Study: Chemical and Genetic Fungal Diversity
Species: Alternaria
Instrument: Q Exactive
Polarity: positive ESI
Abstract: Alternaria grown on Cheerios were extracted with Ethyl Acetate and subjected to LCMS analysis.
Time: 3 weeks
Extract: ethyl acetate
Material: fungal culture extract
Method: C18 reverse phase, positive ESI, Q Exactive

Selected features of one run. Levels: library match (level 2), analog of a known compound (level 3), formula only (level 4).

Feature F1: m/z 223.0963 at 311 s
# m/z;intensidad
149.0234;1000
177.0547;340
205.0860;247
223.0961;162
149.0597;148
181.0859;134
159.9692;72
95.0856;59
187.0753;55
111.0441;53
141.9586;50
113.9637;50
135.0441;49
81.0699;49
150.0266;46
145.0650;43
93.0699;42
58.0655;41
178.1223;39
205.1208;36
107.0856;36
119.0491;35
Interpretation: Ion formula C12H15O4+; adduct and structure open.
Assigned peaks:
- 223.0961 C12H15O4+ (precursor)
- 205.0860 C12H13O3+
- 187.0753 C12H11O2+
- 181.0859 C10H13O3+
- 177.0547 C10H9O3+
- 149.0597 C9H9O2+
- 149.0234 C8H5O3+
- 145.0650 C10H9O+
- 135.0441 C8H7O2+
- 111.0441 C6H7O2+
- 95.0856 C7H11+
- 93.0699 C7H9+
- 81.0699 C6H9+

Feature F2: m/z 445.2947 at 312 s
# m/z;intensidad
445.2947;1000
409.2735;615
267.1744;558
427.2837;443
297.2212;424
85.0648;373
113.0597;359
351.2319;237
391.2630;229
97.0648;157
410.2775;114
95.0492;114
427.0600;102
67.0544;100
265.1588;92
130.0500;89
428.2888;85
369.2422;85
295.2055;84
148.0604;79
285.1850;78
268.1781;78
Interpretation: Ion formula C27H41O5+; adduct and structure open.
Assigned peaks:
- 445.2947 C27H41O5+ (precursor)
- 427.2837 C27H39O4+
- 409.2735 C27H37O3+
- 391.2630 C27H35O2+
- 369.2422 C24H33O3+
- 351.2319 C24H31O2+
- 297.2212 C21H29O+
- 295.2055 C21H27O+
- 285.1850 C19H25O2+
- 267.1744 C19H23O+
- 113.0597 C6H9O2+
- 97.0648 C6H9O+
- 95.0492 C6H7O+
- 85.0648 C5H9O+
- 67.0544 C5H7+

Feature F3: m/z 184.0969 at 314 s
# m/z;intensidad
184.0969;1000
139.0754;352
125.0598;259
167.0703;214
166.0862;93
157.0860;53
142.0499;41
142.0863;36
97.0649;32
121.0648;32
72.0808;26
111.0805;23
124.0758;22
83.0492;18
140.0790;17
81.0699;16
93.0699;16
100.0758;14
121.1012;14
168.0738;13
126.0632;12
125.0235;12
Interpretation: Ion C9H14NO3+, likely [M+H]+ of C9H13NO3; structure open.
Possible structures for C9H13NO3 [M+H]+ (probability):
- 3-Aipta, CC(=O)C1=C(O)C(C(C)C)NC1=O: 15%
- something else: 85%
Assigned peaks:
- 184.0969 C9H14NO3+ (precursor)
- 167.0703 C9H11O3+
- 166.0862 C9H12NO2+
- 157.0860 C8H13O3+
- 142.0863 C7H12NO2+
- 142.0499 C6H8NO3+
- 139.0754 C8H11O2+
- 125.0598 C7H9O2+
- 124.0758 C7H10NO+
- 121.0648 C8H9O+
- 111.0805 C7H11O+
- 97.0649 C6H9O+
- 93.0699 C7H9+
- 83.0492 C5H7O+
- 81.0699 C6H9+
- 72.0808 C4H10N+

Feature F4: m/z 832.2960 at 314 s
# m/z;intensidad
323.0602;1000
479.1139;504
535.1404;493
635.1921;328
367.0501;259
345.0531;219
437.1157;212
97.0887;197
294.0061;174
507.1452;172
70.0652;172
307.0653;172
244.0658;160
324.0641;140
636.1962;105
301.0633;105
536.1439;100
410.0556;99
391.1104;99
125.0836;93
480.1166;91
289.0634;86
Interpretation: Unassigned.

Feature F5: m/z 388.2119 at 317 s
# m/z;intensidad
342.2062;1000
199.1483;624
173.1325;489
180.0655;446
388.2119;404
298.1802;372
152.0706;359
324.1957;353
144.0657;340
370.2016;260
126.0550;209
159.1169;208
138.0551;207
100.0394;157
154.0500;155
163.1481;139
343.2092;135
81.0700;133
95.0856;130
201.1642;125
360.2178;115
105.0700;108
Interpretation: Ion C22H30NO5+, likely [M+H]+ of C22H29NO5; structure open.
Assigned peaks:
- 388.2119 C22H30NO5+ (precursor)
- 370.2016 C22H28NO4+
- 360.2178 C21H30NO4+
- 342.2062 C21H28NO3+
- 324.1957 C21H26NO2+
- 298.1802 C19H24NO2+
- 201.1642 C15H21+
- 199.1483 C15H19+
- 180.0655 C9H10NO3+
- 173.1325 C13H17+
- 163.1481 C12H19+
- 159.1169 C12H15+
- 154.0500 C7H8NO3+
- 152.0706 C8H10NO2+
- 144.0657 C6H10NO3+
- 138.0551 C7H8NO2+
- 126.0550 C6H8NO2+
- 105.0700 C8H9+
- 100.0394 C4H6NO2+
- 95.0856 C7H11+
- 81.0700 C6H9+

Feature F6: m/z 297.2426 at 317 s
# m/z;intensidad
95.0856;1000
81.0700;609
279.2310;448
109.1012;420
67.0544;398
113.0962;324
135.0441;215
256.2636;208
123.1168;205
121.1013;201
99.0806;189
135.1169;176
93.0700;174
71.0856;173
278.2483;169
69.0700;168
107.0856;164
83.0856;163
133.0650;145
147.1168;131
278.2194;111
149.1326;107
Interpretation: Ion formula C18H33O3+; adduct and structure open.
Assigned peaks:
- 149.1326 C11H17+
- 147.1168 C11H15+
- 135.1169 C10H15+
- 133.0650 C9H9O+
- 123.1168 C9H15+
- 113.0962 C7H13O+
- 109.1012 C8H13+
- 107.0856 C8H11+
- 99.0806 C6H11O+
- 95.0856 C7H11+
- 93.0700 C7H9+
- 83.0856 C6H11+
- 81.0700 C6H9+
- 71.0856 C5H11+
- 69.0700 C5H9+
- 67.0544 C5H7+

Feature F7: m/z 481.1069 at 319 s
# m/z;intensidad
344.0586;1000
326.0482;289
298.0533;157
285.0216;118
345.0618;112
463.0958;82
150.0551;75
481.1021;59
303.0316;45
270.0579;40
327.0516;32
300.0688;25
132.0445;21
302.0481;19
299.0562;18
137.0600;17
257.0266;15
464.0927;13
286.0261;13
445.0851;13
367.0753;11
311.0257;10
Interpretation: Unknown.

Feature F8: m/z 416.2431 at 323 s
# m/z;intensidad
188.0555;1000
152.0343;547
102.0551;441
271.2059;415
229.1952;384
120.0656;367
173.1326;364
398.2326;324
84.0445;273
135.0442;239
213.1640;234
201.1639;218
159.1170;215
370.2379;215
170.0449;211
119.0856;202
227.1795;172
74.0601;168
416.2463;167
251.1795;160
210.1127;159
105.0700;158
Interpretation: Ion C24H34NO5+, likely [M+H]+ of C24H33NO5; structure open.
Assigned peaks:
- 416.2463 C24H34NO5+ (precursor)
- 398.2326 C24H32NO4+
- 370.2379 C23H32NO3+
- 271.2059 C19H27O+
- 251.1795 C19H23+
- 229.1952 C17H25+
- 227.1795 C17H23+
- 213.1640 C16H21+
- 210.1127 C11H16NO3+
- 201.1639 C15H21+
- 188.0555 C7H10NO5+
- 173.1326 C13H17+
- 170.0449 C7H8NO4+
- 159.1170 C12H15+
- 152.0343 C7H6NO3+
- 135.0442 C8H7O2+
- 120.0656 C4H10NO3+
- 119.0856 C9H11+
- 105.0700 C8H9+
- 102.0551 C4H8NO2+
- 84.0445 C4H6NO+
- 74.0601 C3H8NO+

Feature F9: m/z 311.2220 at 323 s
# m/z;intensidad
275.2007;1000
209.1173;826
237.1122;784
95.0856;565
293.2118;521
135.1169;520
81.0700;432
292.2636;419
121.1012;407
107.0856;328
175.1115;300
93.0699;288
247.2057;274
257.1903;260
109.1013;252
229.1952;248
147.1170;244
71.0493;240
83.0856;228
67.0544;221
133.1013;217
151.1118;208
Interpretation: Ion formula C18H31O4+; adduct and structure open.
Assigned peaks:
- 293.2118 C18H29O3+
- 275.2007 C18H27O2+
- 257.1903 C18H25O+
- 247.2057 C17H27O+
- 229.1952 C17H25+
- 209.1173 C12H17O3+
- 151.1118 C10H15O+
- 147.1170 C11H15+
- 135.1169 C10H15+
- 133.1013 C10H13+
- 109.1013 C8H13+
- 107.0856 C8H11+
- 95.0856 C7H11+
- 93.0699 C7H9+
- 83.0856 C6H11+
- 81.0700 C6H9+
- 71.0493 C4H7O+
- 67.0544 C5H7+

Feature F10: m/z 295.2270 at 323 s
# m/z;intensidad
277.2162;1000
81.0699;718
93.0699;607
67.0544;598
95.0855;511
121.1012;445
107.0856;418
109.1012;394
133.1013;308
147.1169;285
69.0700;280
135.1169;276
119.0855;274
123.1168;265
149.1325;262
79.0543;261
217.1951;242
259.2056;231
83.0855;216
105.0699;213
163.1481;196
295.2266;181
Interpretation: Ion formula C18H31O3+; adduct and structure open.
Assigned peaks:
- 295.2266 C18H31O3+ (precursor)
- 277.2162 C18H29O2+
- 259.2056 C18H27O+
- 217.1951 C16H25+
- 163.1481 C12H19+
- 149.1325 C11H17+
- 147.1169 C11H15+
- 135.1169 C10H15+
- 133.1013 C10H13+
- 123.1168 C9H15+
- 119.0855 C9H11+
- 109.1012 C8H13+
- 107.0856 C8H11+
- 105.0699 C8H9+
- 95.0855 C7H11+
- 93.0699 C7H9+
- 83.0855 C6H11+
- 81.0699 C6H9+
- 79.0543 C6H7+
- 69.0700 C5H9+
- 67.0544 C5H7+

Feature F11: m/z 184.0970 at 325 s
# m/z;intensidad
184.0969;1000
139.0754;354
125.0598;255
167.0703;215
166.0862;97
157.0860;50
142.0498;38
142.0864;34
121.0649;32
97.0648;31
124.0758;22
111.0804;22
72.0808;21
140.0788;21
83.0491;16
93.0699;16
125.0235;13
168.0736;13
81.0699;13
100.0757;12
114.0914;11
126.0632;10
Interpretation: Ion C9H14NO3+, likely [M+H]+ of C9H13NO3; structure open.
Possible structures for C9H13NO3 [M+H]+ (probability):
- 3-Aipta, CC(=O)C1=C(O)C(C(C)C)NC1=O: 15%
- something else: 85%
Assigned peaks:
- 184.0969 C9H14NO3+ (precursor)
- 167.0703 C9H11O3+
- 166.0862 C9H12NO2+
- 157.0860 C8H13O3+
- 142.0864 C7H12NO2+
- 142.0498 C6H8NO3+
- 139.0754 C8H11O2+
- 125.0598 C7H9O2+
- 124.0758 C7H10NO+
- 121.0649 C8H9O+
- 111.0804 C7H11O+
- 97.0648 C6H9O+
- 93.0699 C7H9+
- 83.0491 C5H7O+
- 72.0808 C4H10N+

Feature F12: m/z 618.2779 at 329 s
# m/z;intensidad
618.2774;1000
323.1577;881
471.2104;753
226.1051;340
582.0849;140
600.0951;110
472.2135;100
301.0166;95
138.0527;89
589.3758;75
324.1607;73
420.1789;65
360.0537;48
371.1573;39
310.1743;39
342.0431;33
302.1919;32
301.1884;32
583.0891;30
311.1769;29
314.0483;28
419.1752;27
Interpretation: Not annotated.

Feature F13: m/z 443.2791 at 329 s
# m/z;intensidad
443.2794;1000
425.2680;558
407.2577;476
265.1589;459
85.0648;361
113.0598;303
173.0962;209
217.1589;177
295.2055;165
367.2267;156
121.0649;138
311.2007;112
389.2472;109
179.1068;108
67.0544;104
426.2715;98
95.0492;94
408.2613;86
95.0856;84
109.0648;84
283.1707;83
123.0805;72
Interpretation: Ion formula C27H39O5+; adduct and structure open.
Assigned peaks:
- 443.2794 C27H39O5+ (precursor)
- 425.2680 C27H37O4+
- 407.2577 C27H35O3+
- 389.2472 C27H33O2+
- 367.2267 C24H31O3+
- 311.2007 C21H27O2+
- 295.2055 C21H27O+
- 265.1589 C19H21O+
- 217.1589 C15H21O+
- 179.1068 C11H15O2+
- 173.0962 C12H13O+
- 123.0805 C8H11O+
- 121.0649 C8H9O+
- 113.0598 C6H9O2+
- 109.0648 C7H9O+
- 95.0856 C7H11+
- 95.0492 C6H7O+
- 85.0648 C5H9O+
- 67.0544 C5H7+

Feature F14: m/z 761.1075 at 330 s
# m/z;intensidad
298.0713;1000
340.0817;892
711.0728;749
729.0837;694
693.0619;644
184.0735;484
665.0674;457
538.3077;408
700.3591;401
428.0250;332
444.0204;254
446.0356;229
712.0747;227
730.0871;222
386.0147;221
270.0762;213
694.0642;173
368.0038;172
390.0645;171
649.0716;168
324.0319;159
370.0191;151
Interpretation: Unassigned.

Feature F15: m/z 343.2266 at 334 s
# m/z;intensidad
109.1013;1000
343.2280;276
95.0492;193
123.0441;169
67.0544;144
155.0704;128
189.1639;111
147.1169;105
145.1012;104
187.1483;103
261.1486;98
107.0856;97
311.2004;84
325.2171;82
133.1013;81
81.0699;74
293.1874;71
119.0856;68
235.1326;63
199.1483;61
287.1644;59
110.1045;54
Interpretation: Ion formula C22H31O3+; adduct and structure open.
Assigned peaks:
- 343.2280 C22H31O3+ (precursor)
- 325.2171 C22H29O2+
- 311.2004 C21H27O2+
- 287.1644 C18H23O3+
- 261.1486 C16H21O3+
- 235.1326 C14H19O3+
- 199.1483 C15H19+
- 189.1639 C14H21+
- 187.1483 C14H19+
- 155.0704 C8H11O3+
- 147.1169 C11H15+
- 145.1012 C11H13+
- 133.1013 C10H13+
- 123.0441 C7H7O2+
- 119.0856 C9H11+
- 109.1013 C8H13+
- 107.0856 C8H11+
- 95.0492 C6H7O+
- 81.0699 C6H9+
- 67.0544 C5H7+

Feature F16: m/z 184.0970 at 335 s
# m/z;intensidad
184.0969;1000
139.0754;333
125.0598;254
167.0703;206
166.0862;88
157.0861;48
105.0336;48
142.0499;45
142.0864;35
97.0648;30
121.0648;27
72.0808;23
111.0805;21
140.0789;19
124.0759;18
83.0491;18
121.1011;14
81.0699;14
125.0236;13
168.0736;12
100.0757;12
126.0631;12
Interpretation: Ion C9H14NO3+, likely [M+H]+ of C9H13NO3; structure open.
Possible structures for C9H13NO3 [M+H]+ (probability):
- 3-Aipta, CC(=O)C1=C(O)C(C(C)C)NC1=O: 15%
- something else: 85%
Assigned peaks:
- 184.0969 C9H14NO3+ (precursor)
- 167.0703 C9H11O3+
- 166.0862 C9H12NO2+
- 157.0861 C8H13O3+
- 142.0864 C7H12NO2+
- 142.0499 C6H8NO3+
- 139.0754 C8H11O2+
- 125.0598 C7H9O2+
- 124.0759 C7H10NO+
- 121.0648 C8H9O+
- 111.0805 C7H11O+
- 105.0336 C7H5O+
- 97.0648 C6H9O+
- 83.0491 C5H7O+
- 81.0699 C6H9+
- 72.0808 C4H10N+

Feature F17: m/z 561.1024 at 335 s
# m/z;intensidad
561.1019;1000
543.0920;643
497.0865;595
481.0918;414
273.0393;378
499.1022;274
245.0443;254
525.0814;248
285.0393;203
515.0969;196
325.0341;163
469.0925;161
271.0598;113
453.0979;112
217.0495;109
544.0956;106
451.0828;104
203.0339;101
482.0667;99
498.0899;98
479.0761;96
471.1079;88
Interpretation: Ion formula C29H21O12+; adduct and structure open.
Assigned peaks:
- 561.1019 C29H21O12+ (precursor)
- 543.0920 C29H19O11+
- 525.0814 C29H17O10+
- 515.0969 C28H19O10+
- 499.1022 C28H19O9+
- 497.0865 C28H17O9+
- 481.0918 C28H17O8+
- 479.0761 C28H15O8+
- 471.1079 C27H19O8+
- 469.0925 C27H17O8+
- 453.0979 C27H17O7+
- 451.0828 C27H15O7+
- 325.0341 C17H9O7+
- 285.0393 C15H9O6+
- 273.0393 C14H9O6+
- 271.0598 C15H11O5+
- 245.0443 C13H9O5+
- 217.0495 C12H9O4+
- 203.0339 C11H7O4+

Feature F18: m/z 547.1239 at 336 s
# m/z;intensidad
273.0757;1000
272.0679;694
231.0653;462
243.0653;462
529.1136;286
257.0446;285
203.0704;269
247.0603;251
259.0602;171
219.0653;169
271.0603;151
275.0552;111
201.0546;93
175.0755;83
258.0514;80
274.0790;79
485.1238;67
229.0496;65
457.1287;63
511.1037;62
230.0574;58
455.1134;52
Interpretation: Ion C29H23O11+, likely [M+H]+ of C29H22O11; structure open.
Assigned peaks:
- 529.1136 C29H21O10+
- 511.1037 C29H19O9+
- 485.1238 C28H21O8+
- 457.1287 C27H21O7+
- 455.1134 C27H19O7+
- 275.0552 C14H11O6+
- 273.0757 C15H13O5+
- 272.0679 C15H12O5+•
- 271.0603 C15H11O5+
- 259.0602 C14H11O5+
- 257.0446 C14H9O5+
- 247.0603 C13H11O5+
- 243.0653 C14H11O4+
- 231.0653 C13H11O4+
- 229.0496 C13H9O4+
- 219.0653 C12H11O4+
- 203.0704 C12H11O3+
- 201.0546 C12H9O3+
- 175.0755 C11H11O2+

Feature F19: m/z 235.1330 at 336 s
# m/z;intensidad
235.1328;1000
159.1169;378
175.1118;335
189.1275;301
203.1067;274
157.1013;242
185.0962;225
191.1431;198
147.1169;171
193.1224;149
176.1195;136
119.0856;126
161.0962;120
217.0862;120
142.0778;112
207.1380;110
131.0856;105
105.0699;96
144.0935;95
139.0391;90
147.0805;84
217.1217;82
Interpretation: Ion formula C14H19O3+; adduct and structure open.
Assigned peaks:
- 235.1328 C14H19O3+ (precursor)
- 217.1217 C14H17O2+
- 207.1380 C13H19O2+
- 203.1067 C13H15O2+
- 193.1224 C12H17O2+
- 191.1431 C13H19O+
- 189.1275 C13H17O+
- 185.0962 C13H13O+
- 176.1195 C12H16O+•
- 175.1118 C12H15O+
- 161.0962 C11H13O+
- 159.1169 C12H15+
- 157.1013 C12H13+
- 147.1169 C11H15+
- 147.0805 C10H11O+
- 144.0935 C11H12+•
- 142.0778 C11H10+•
- 139.0391 C7H7O3+
- 131.0856 C10H11+
- 119.0856 C9H11+
- 105.0699 C8H9+

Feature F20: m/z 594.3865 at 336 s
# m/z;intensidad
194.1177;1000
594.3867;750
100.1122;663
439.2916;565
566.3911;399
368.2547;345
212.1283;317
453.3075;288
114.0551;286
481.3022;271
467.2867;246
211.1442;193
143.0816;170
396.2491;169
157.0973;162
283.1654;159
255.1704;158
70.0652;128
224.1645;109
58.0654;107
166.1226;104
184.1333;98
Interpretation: Ion C30H52N5O7+, likely [M+H]+ of C30H51N5O7; structure open.
Possible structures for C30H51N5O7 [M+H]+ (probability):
- Destruxin B, CCC(C)C1N=C(O)C2CCCN2C(=O)C(CC(C)C)OC(=O)CCN=C(O)C(C)N(C)C(=O)C(C(C)C)N(C)C1=O: 10%
- Bursaphelocide-B, CCC(C)C1N=C(O)C2CCCN2C(=O)C(C(C)CC)OC(=O)CCN=C(O)C(C)N(C)C(=O)C(C(C)C)N(C)C1=O: 5%
- something else: 85%
Assigned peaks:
- 594.3867 C30H52N5O7+ (precursor)
- 566.3911 C29H52N5O6+
- 481.3022 C24H41N4O6+
- 467.2867 C23H39N4O6+
- 453.3075 C23H41N4O5+
- 439.2916 C22H39N4O5+
- 396.2491 C20H34N3O5+
- 368.2547 C19H34N3O4+
- 283.1654 C14H23N2O4+
- 255.1704 C13H23N2O3+
- 224.1645 C13H22NO2+
- 212.1283 C11H18NO3+
- 211.1442 C11H19N2O2+
- 194.1177 C11H16NO2+
- 184.1333 C10H18NO2+
- 166.1226 C10H16NO+
- 157.0973 C7H13N2O2+
- 143.0816 C6H11N2O2+
- 114.0551 C5H8NO2+
- 100.1122 C6H14N+
- 70.0652 C4H8N+
- 58.0654 C3H8N+

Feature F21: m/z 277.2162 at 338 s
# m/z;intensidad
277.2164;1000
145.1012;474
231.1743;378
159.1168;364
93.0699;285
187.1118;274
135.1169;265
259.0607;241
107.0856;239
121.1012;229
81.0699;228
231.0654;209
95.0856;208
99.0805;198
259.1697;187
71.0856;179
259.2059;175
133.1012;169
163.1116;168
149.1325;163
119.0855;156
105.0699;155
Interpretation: Ion formula C18H29O2+; adduct and structure open.
Assigned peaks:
- 277.2164 C18H29O2+ (precursor)
- 259.2059 C18H27O+
- 231.1743 C16H23O+
- 163.1116 C11H15O+
- 159.1168 C12H15+
- 149.1325 C11H17+
- 145.1012 C11H13+
- 135.1169 C10H15+
- 133.1012 C10H13+
- 119.0855 C9H11+
- 107.0856 C8H11+
- 105.0699 C8H9+
- 99.0805 C6H11O+
- 95.0856 C7H11+
- 93.0699 C7H9+
- 81.0699 C6H9+
- 71.0856 C5H11+

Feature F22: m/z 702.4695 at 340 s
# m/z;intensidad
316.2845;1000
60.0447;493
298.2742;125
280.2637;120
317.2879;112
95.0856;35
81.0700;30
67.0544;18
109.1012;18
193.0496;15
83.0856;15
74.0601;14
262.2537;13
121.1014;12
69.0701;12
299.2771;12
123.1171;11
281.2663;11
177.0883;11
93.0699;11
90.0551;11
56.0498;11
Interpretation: Unknown.

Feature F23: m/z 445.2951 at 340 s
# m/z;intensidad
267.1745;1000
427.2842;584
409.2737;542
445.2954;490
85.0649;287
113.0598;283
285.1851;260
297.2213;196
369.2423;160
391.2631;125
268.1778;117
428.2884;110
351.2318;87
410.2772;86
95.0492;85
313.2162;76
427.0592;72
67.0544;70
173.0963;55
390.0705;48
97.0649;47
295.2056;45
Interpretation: Ion formula C27H41O5+; adduct and structure open.
Assigned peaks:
- 445.2954 C27H41O5+ (precursor)
- 427.2842 C27H39O4+
- 409.2737 C27H37O3+
- 391.2631 C27H35O2+
- 369.2423 C24H33O3+
- 351.2318 C24H31O2+
- 313.2162 C21H29O2+
- 297.2213 C21H29O+
- 295.2056 C21H27O+
- 285.1851 C19H25O2+
- 267.1745 C19H23O+
- 173.0963 C12H13O+
- 113.0598 C6H9O2+
- 97.0649 C6H9O+
- 95.0492 C6H7O+
- 85.0649 C5H9O+
- 67.0544 C5H7+

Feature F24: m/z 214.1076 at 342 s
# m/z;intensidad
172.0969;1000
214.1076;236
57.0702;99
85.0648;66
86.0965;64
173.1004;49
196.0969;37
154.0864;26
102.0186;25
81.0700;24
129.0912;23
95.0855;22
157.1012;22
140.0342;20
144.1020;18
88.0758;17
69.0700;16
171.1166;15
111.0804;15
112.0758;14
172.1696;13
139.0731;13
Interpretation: Ion formula C10H16NO4+; adduct and structure open.
Assigned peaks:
- 214.1076 C10H16NO4+ (precursor)
- 172.0969 C8H14NO3+
- 86.0965 C5H12N+
- 85.0648 C5H9O+
- 57.0702 C4H9+

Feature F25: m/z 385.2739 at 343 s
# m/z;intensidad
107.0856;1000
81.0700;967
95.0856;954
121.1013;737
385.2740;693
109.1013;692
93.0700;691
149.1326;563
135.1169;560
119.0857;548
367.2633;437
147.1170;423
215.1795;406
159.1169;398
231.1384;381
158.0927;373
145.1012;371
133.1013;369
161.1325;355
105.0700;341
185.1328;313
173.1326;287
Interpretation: C25H38O4, seen as [M+H-H2O]+. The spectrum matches terpestacin, CC1=CCC2(C)C(=O)C(O)=C(C(C)CO)C2CC=C(C)C(O)CCC(C)=CCC1 (MSI level 2).
Assigned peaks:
- 385.2740 C25H37O3+ (precursor)
- 367.2633 C25H35O2+
- 231.1384 C15H19O2+
- 215.1795 C16H23+
- 185.1328 C14H17+
- 173.1326 C13H17+
- 161.1325 C12H17+
- 159.1169 C12H15+
- 149.1326 C11H17+
- 147.1170 C11H15+
- 145.1012 C11H13+
- 135.1169 C10H15+
- 133.1013 C10H13+
- 119.0857 C9H11+
- 109.1013 C8H13+
- 107.0856 C8H11+
- 105.0700 C8H9+
- 95.0856 C7H11+
- 93.0700 C7H9+
- 81.0700 C6H9+
